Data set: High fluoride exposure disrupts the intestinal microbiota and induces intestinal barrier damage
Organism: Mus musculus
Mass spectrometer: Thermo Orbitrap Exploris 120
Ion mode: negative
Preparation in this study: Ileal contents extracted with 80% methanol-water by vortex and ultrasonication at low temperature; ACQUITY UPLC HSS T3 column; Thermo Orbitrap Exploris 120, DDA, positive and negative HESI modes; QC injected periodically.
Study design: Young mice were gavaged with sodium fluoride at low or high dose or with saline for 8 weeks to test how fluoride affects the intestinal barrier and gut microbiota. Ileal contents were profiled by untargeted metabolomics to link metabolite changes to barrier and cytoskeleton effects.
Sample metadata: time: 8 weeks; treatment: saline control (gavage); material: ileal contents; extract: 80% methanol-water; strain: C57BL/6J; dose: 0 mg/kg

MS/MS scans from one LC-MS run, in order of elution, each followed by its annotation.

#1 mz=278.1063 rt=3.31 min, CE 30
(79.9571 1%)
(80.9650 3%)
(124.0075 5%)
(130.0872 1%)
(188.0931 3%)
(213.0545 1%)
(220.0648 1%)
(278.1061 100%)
Ion C11H20NO5S-, likely [M-H]- of C11H21NO5S; structure open.
Peak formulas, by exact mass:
- 80.9650 HO3S- (loss of C11H19NO2)
- 124.0075 C2H6NO3S- (loss of C9H14O2)
- 130.0872 C6H12NO2- (loss of C5H8O3S)
- 188.0931 C8H14NO4- (loss of C3H6OS)
- 220.0648 C8H14NO4S- (loss of C3H6O)
- 278.1061 precursor

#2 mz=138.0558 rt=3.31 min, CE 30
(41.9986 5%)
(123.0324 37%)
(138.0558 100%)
Ion formula C7H8NO2-; adduct and structure open.
Peak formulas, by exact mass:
- 41.9986 CNO- (loss of C6H8O)
- 123.0324 C6H5NO2-•
- 138.0558 precursor

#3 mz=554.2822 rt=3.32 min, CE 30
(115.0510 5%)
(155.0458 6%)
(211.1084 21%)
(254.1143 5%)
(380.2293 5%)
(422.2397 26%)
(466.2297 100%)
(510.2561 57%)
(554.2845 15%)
Ion C25H40N5O9-, likely [M-H]- of C25H41N5O9; structure open. Likely class: Polypeptides.
Peak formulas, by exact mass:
- 115.0510 C4H7N2O2-
- 155.0458 C6H7N2O3-
- 211.1084 C10H15N2O3-
- 254.1143 C11H16N3O4-
- 422.2397 C20H32N5O5- (loss of C5H8O4)
- 466.2297 C21H32N5O7- (loss of C4H8O2)
- 510.2561 C23H36N5O8- (loss of C2H4O)
- 554.2845 precursor
Possible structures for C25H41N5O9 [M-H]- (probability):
- CC(=O)NC(C(=O)NC(C(=O)NC(C(=O)N1CCCC1C(=O)N1CCCC1C(=O)O)C(C)C)C(C)O)C(C)O (in silico) (20%)
- none of these (80%)

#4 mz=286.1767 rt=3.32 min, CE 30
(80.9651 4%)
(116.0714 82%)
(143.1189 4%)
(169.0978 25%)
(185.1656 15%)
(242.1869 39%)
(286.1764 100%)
Ion formula C13H24N3O4-; adduct and structure open.
Peak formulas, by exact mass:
- 116.0714 C5H10NO2- (loss of C8H14N2O2)
- 143.1189 C7H15N2O- (loss of C6H9NO3)
- 169.0978 C8H13N2O2- (loss of C5H11NO2)
- 185.1656 C10H21N2O- (loss of C3H3NO3)
- 242.1869 C12H24N3O2- (loss of CO2)
- 286.1764 precursor

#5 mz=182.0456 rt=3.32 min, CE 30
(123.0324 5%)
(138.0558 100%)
Ion C8H8NO4-, likely [M-H]- of C8H9NO4; structure open.
Peak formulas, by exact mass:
- 138.0558 C7H8NO2- (loss of CO2)
Possible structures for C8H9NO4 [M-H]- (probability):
- Dihydroxyphenylglycine, NC(C(=O)O)c1cc(O)cc(O)c1 (30%)
- none of these (70%)

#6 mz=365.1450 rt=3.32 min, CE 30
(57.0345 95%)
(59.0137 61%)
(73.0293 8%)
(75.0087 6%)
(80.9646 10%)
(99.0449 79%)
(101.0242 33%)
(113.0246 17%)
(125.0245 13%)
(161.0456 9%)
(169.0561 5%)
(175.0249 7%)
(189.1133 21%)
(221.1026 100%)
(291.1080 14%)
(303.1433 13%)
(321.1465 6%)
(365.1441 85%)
Ion formula C15H25O10-; adduct and structure open. Likely class: Saccharolipids.
Peak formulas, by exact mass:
- 57.0345 C3H5O-
- 59.0137 C2H3O2-
- 73.0293 C3H5O2-
- 75.0087 C2H3O3-
- 99.0449 C5H7O2-
- 101.0242 C4H5O3-
- 113.0246 C5H5O3-
- 125.0245 C6H5O3-
- 161.0456 C6H9O5-
- 175.0249 C6H7O6- (loss of C9H18O4)
- 189.1133 C9H17O4- (loss of C6H8O6)
- 221.1026 C9H17O6- (loss of C6H8O4)
- 291.1080 C12H19O8- (loss of C3H6O2)
- 365.1441 precursor

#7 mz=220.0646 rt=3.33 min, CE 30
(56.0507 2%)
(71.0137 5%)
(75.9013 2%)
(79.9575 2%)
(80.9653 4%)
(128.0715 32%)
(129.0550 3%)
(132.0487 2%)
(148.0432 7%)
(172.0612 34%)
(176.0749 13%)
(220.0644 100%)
Ion formula C8H14NO4S-; adduct and structure open. Likely class: Carboxylic acids and derivatives.
Peak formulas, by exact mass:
- 56.0507 C3H6N- (loss of C5H8O4S)
- 71.0137 C3H3O2- (loss of C5H11NO2S)
- 80.9653 HO3S- (loss of C8H13NO)
- 128.0715 C6H10NO2- (loss of C2H4O2S)
- 129.0550 C6H9O3- (loss of C2H5NOS)
- 132.0487 C5H10NOS- (loss of C3H4O3)
- 148.0432 C5H10NO2S- (loss of C3H4O2)
- 172.0612 C7H10NO4- (loss of CH4S)
- 176.0749 C7H14NO2S- (loss of CO2)
- 220.0644 precursor

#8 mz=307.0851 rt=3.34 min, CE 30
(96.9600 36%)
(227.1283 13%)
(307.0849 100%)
Ion C12H19O7S-, likely [M-H]- of C12H20O7S; structure open.
Peak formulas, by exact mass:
- 96.9600 HO4S-
- 227.1283 C12H19O4- (loss of SO3)
- 307.0849 precursor

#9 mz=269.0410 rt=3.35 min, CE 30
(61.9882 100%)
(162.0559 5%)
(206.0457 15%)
Ion formula C10H9N2O7-; adduct and structure open.
Peak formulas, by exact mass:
- 162.0559 C9H8NO2- (loss of CHNO5)

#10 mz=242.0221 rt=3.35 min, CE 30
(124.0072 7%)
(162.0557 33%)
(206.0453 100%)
Ion formula C10H9ClNO4-; adduct and structure open.
Peak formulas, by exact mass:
- 162.0557 C9H8NO2- (loss of CHClO2)
- 206.0453 C10H8NO4- (loss of HCl)

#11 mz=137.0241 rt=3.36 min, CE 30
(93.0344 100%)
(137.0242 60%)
Ion formula C7H5O3-; adduct and structure open. Possibly formed in the source.
Peak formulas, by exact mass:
- 93.0344 C6H5O- (loss of CO2)
- 137.0242 precursor

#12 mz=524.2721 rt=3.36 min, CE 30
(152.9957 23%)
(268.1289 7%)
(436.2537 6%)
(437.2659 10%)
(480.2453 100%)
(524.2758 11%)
Ion C24H38N5O8-, likely [M-H]- of C24H39N5O8; structure open.
Peak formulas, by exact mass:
- 268.1289 C12H18N3O4-
- 437.2659 C23H37N2O6- (loss of CHN3O2)
- 480.2453 C22H34N5O7- (loss of C2H4O)
- 524.2758 precursor

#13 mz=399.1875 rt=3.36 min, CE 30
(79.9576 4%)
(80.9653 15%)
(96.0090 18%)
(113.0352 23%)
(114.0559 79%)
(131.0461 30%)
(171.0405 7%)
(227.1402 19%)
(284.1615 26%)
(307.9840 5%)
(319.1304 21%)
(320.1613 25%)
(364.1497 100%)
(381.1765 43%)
Ion C17H27N4O7-, likely [M-H]- of C17H28N4O7; structure open. Likely class: Polypeptides.
Peak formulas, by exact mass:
- 96.0090 C4H2NO2-
- 113.0352 C4H5N2O2-
- 114.0559 C5H8NO2-
- 131.0461 C4H7N2O3-
- 171.0405 C6H7N2O4-
- 227.1402 C11H19N2O3- (loss of C6H8N2O4)
- 284.1615 C13H22N3O4- (loss of C4H5NO3)
- 320.1613 C16H22N3O4- (loss of CH5NO3)
- 364.1497 C17H22N3O6- (loss of H2O + NH3)
- 381.1765 C17H25N4O6- (loss of H2O)
Possible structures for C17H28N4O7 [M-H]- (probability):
- CCC(C)C(NC(=O)CNC(=O)C(N)CC(=O)O)C(=O)N1CCCC1C(=O)O (in silico) (9%)
- CC(C)CC(NC(=O)CNC(=O)C(N)CC(=O)O)C(=O)N1CCCC1C(=O)O (in silico) (7%)
- none of these (84%)

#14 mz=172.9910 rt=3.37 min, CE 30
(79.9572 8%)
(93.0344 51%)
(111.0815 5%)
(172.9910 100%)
C6H6O4S, seen as [M-H]-; assigned to Phenylsulfate, O=S(=O)(O)Oc1ccccc1. Likely class: Organic sulfuric acids and derivatives.
Peak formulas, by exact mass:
- 93.0344 C6H5O- (*Oc1ccccc1)
- 172.9910 precursor
Possible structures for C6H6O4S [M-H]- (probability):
- Phenylsulfate, O=S(=O)(O)Oc1ccccc1 (93%)
- none of these (7%)

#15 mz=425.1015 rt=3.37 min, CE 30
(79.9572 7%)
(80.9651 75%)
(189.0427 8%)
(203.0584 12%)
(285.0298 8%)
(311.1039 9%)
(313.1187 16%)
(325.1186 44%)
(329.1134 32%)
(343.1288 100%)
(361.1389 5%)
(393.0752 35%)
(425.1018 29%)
Ion C18H21N2O8S-, likely [M-H]- of C18H22N2O8S; structure open.
Peak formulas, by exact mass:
- 80.9651 HO3S-
- 203.0584 C11H9NO3-•
- 311.1039 C17H15N2O4- (loss of CH6O4S)
- 313.1187 C17H17N2O4- (loss of CH4O4S)
- 325.1186 C18H17N2O4- (loss of H4O4S)
- 329.1134 C17H17N2O5- (loss of CH4O3S)
- 343.1288 C18H19N2O5- (loss of H2O3S)
- 361.1389 C18H21N2O6- (loss of O2S)
- 393.0752 C17H17N2O7S- (loss of CH4O)
- 425.1018 precursor

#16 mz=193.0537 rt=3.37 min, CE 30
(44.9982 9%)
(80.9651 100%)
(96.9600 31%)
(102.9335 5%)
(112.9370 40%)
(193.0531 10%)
Ion C7H13O4S-, likely [M-H]- of C7H14O4S; structure open.
Peak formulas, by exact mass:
- 44.9982 CHO2- (loss of C6H12O2S)
- 80.9651 HO3S- (loss of C7H12O)
- 96.9600 HO4S- (loss of C7H12)
- 193.0531 precursor
Possible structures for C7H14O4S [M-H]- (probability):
- 3-oxoheptane-1-sulfonic acid, CCCCC(=O)CCS(=O)(=O)O (39%)
- CC(C)CC(=O)CCS(=O)(=O)O (in silico) (4%)
- 1-oxoheptane-1-sulfonic acid, CCCCCCC(=O)S(=O)(=O)O (3%)
- none of these (54%)

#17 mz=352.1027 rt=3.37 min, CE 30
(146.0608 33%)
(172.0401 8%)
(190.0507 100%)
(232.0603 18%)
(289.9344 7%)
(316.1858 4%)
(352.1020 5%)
Ion C16H18NO8-, likely [M-H]- of C16H19NO8; structure open.
Peak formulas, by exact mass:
- 146.0608 C9H8NO-
- 172.0401 C10H6NO2- (loss of C6H12O6)
- 190.0507 C10H8NO3- (loss of C6H10O5)
- 232.0603 C12H10NO4- (loss of C4H8O4)
- 352.1020 precursor

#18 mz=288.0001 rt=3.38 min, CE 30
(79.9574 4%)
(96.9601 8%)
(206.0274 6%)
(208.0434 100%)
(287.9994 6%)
Ion C10H10NO5S2-, likely [M-H]- of C10H11NO5S2; structure open.
Peak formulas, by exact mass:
- 96.9601 HO4S- (loss of C10H9NOS)
- 206.0274 C10H8NO2S- (loss of H2O3S)
- 208.0434 C10H10NO2S- (loss of SO3)
- 287.9994 precursor

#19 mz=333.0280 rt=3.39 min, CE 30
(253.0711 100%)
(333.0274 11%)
Ion C12H13O9S-, likely [M-H]- of C12H14O9S; structure open.
Peak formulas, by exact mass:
- 253.0711 C12H13O6- (loss of SO3)
- 333.0274 precursor
Possible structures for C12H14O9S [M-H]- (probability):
- O=C(C=Cc1ccc(O)c(O)c1)OCC(CO)OS(=O)(=O)O (in silico) (7%)
- O=C(C=Cc1ccc(O)c(O)c1)OCC(O)COS(=O)(=O)O (in silico) (5%)
- none of these (88%)

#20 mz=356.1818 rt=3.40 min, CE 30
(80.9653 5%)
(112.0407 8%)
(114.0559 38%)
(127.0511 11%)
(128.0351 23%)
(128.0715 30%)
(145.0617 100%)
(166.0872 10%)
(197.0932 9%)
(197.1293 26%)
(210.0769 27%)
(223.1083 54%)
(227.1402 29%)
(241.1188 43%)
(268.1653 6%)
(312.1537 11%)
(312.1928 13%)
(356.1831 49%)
Ion C16H26N3O6-, likely [M-H]- of C16H27N3O6; structure open.
Peak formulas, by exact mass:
- 112.0407 C5H6NO2-
- 114.0559 C5H8NO2-
- 127.0511 C5H7N2O2-
- 128.0351 C5H6NO3-
- 128.0715 C6H10NO2-
- 145.0617 C5H9N2O3-
- 166.0872 C9H12NO2- (loss of C7H14N2O4)
- 197.0932 C9H13N2O3- (loss of C7H13NO3)
- 197.1293 C10H17N2O2- (loss of C6H9NO4)
- 210.0769 C10H12NO4- (loss of C6H14N2O2)
- 223.1083 C11H15N2O3- (loss of C5H11NO3)
- 227.1402 C11H19N2O3- (loss of C5H7NO3)
- 241.1188 C11H17N2O4- (loss of C5H9NO2)
- 268.1653 C13H22N3O3- (loss of C3H4O3)
- 312.1928 C15H26N3O4- (loss of CO2)
- 356.1831 precursor
Possible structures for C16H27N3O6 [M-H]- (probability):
- Glu-Leu-Pro, CC(C)CC(NC(=O)C(N)CCC(=O)O)C(=O)N1CCCC1C(=O)O (9%)
- Glu-Ile-Pro, CCC(C)C(NC(=O)C(N)CCC(=O)O)C(=O)N1CCCC1C(=O)O (6%)
- none of these (85%)

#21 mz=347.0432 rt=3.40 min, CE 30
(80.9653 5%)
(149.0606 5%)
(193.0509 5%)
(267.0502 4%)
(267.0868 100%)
Ion C13H15O9S-, likely [M-H]- of C13H16O9S; structure open.
Peak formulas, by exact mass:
- 80.9653 HO3S-
- 149.0606 C9H9O2- (loss of C4H6O7S)
- 193.0509 C10H9O4- (loss of C3H6O5S)
- 267.0502 C12H11O7- (loss of CH4O2S)
- 267.0868 C13H15O6- (loss of SO3)

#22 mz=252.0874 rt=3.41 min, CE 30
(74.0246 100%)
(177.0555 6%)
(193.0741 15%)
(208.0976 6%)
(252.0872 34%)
Ion C12H14NO5-, likely [M-H]- of C12H15NO5; structure open. Likely class: Carboxylic acids and derivatives.
Peak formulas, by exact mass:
- 74.0246 C2H4NO2- (loss of C10H10O3)
- 177.0555 C10H9O3- (loss of C2H5NO2)
- 193.0741 C10H11NO3-•
- 208.0976 C11H14NO3- (loss of CO2)
- 252.0872 precursor
Possible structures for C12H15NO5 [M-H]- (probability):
- 2-[3-(3-hydroxy-4-methoxyphenyl)propanoylamino]acetic acid, COc1ccc(CCC(=O)NCC(=O)O)cc1O (in silico) (7%)
- 2-[3-(4-hydroxy-3-methoxyphenyl)propanoylamino]acetic acid, COc1cc(CCC(=O)NCC(=O)O)ccc1O (in silico) (4%)
- none of these (89%)

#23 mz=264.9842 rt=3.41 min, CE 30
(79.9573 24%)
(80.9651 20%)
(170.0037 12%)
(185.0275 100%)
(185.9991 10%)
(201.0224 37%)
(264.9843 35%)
Ion C8H9O6S2-, likely [M-H]- of C8H10O6S2; structure open. Likely class: Benzene and substituted derivatives.
Peak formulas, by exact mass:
- 80.9651 HO3S- (loss of C8H8O3S)
- 170.0037 C7H6O3S-•
- 185.0275 C8H9O3S- (loss of SO3)
- 201.0224 C8H9O4S- (loss of O2S)
- 264.9843 precursor
Possible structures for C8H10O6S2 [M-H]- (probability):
- 2-ethylbenzene-1,4-disulfonic acid, CCc1cc(S(=O)(=O)O)ccc1S(=O)(=O)O (24%)
- 5-ethylbenzene-1,3-disulfonic acid, CCc1cc(S(=O)(=O)O)cc(S(=O)(=O)O)c1 (12%)
- 4-ethylbenzene-1,3-disulfonic acid, CCc1ccc(S(=O)(=O)O)cc1S(=O)(=O)O (6%)
- none of these (58%)

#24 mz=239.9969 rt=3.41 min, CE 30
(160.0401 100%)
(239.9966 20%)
Ion C9H6NO5S-, likely [M-H]- of C9H7NO5S; structure open.
Peak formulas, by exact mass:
- 160.0401 C9H6NO2- (loss of SO3)
- 239.9966 precursor
Possible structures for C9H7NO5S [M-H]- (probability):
- (8-hydroxyquinolin-5-yl) hydrogen sulfate, O=S(=O)(O)Oc1ccc(O)c2ncccc12 (15%)
- 2,8-Quinolinediol 2-sulfate, O=S(=O)(O)Oc1ccc2cccc(O)c2n1 (5%)
- none of these (80%)

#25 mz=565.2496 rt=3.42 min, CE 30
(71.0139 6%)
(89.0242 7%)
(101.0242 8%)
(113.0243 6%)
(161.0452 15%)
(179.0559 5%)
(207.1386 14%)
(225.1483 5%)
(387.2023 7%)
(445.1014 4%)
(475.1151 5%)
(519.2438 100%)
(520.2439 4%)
Level 3: related to the [M+HCOO]- ion of icariside B5, CC1=CC(=O)CC(C)(C)C1(O)CCC(C)OC1OC(CO)C(O)C(O)C1O, with +C5H8O4 (+132.0423 Da). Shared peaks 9, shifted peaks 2. Ion C25H41O14-, neutral C24H40O12. The scaffold is a hypothesis.
Peak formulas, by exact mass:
- 71.0139 C3H3O2-
- 89.0242 C3H5O3-
- 101.0242 C4H5O3-
- 113.0243 C5H5O3-
- 161.0452 C6H9O5-
- 179.0559 C6H11O6-
- 225.1483 C13H21O3-
- 387.2023 C19H31O8- (loss of C6H10O6)
- 519.2438 C24H39O12- (loss of CH2O2)

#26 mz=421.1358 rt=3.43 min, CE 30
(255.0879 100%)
Ion formula C18H21N4O8-; adduct and structure open. Likely class: Pteridines and derivatives.
Peak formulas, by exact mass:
- 255.0879 C13H11N4O2- (loss of C5H10O6)

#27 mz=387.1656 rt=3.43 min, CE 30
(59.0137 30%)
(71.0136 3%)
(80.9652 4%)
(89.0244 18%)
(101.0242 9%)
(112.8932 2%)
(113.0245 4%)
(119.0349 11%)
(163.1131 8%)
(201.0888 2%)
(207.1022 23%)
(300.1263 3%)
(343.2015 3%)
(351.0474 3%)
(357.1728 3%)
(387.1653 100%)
Ion C18H27O9-, likely [M-H]- of C18H28O9; structure open.
Peak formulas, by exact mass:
- 59.0137 C2H3O2-
- 71.0136 C3H3O2-
- 89.0244 C3H5O3-
- 101.0242 C4H5O3-
- 113.0245 C5H5O3-
- 119.0349 C4H7O4-
- 163.1131 C11H15O-
- 207.1022 C12H15O3- (loss of C6H12O6)
- 387.1653 precursor
Possible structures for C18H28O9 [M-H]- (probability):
- 12:4+3O fatty acyl hexoside, O=C(O)CC1CCC(=O)C1CC=CCCOC1OC(CO)C(O)C(O)C1O (30%)
- CC=CC(CC1C(=O)CCC1CC(=O)O)OC1OC(CO)C(O)C(O)C1O (7%)
- beta-Glucopyranosyl-11-hydroxyjasmonic acid, CC(C=CCC1C(=O)CCC1CC(=O)O)OC1OC(CO)C(O)C(O)C1O (5%)
- O=C(O)CC1CCC(=O)C1CC=CCCOC1C(CO)OC(O)C(O)C1O (4%)
- CCC=CCC1C(=O)CC(OC2OC(CO)C(O)C(O)C2O)C1CC(=O)O (4%)
- none of these (50%)

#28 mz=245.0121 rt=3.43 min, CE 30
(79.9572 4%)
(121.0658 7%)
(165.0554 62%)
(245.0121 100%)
Ion C9H9O6S-, likely [M-H]- of C9H10O6S; structure open.
Peak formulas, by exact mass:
- 121.0658 C8H9O- (loss of CO5S)
- 165.0554 C9H9O3- (loss of SO3)
- 245.0121 precursor
Possible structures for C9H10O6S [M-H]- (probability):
- 2-[4-(sulfooxy)phenyl]propanoic acid, CC(C(=O)O)c1ccc(OS(=O)(=O)O)cc1 (13%)
- 3-[4-(sulfooxy)phenyl]propanoic acid, O=C(O)CCc1ccc(OS(=O)(=O)O)cc1 (12%)
- 3-(3-Hydroxyphenyl)propionic acid sulfate, O=C(O)CCc1cccc(OS(=O)(=O)O)c1 (11%)
- none of these (64%)

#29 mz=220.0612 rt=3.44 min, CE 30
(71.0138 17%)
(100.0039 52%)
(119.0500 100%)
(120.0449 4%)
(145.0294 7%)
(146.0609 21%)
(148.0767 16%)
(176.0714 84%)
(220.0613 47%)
Ion formula C11H10NO4-; adduct and structure open.
Peak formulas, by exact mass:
- 71.0138 C3H3O2- (loss of C8H7NO2)
- 100.0039 C3H2NO3- (loss of C8H8O)
- 119.0500 C8H7O- (loss of C3H3NO3)
- 120.0449 C7H6NO- (loss of C4H4O3)
- 145.0294 C9H5O2- (loss of C2H5NO2)
- 146.0609 C9H8NO- (loss of C2H2O3)
- 148.0767 C9H10NO- (loss of C2O3)
- 176.0714 C10H10NO2- (loss of CO2)
- 220.0613 precursor
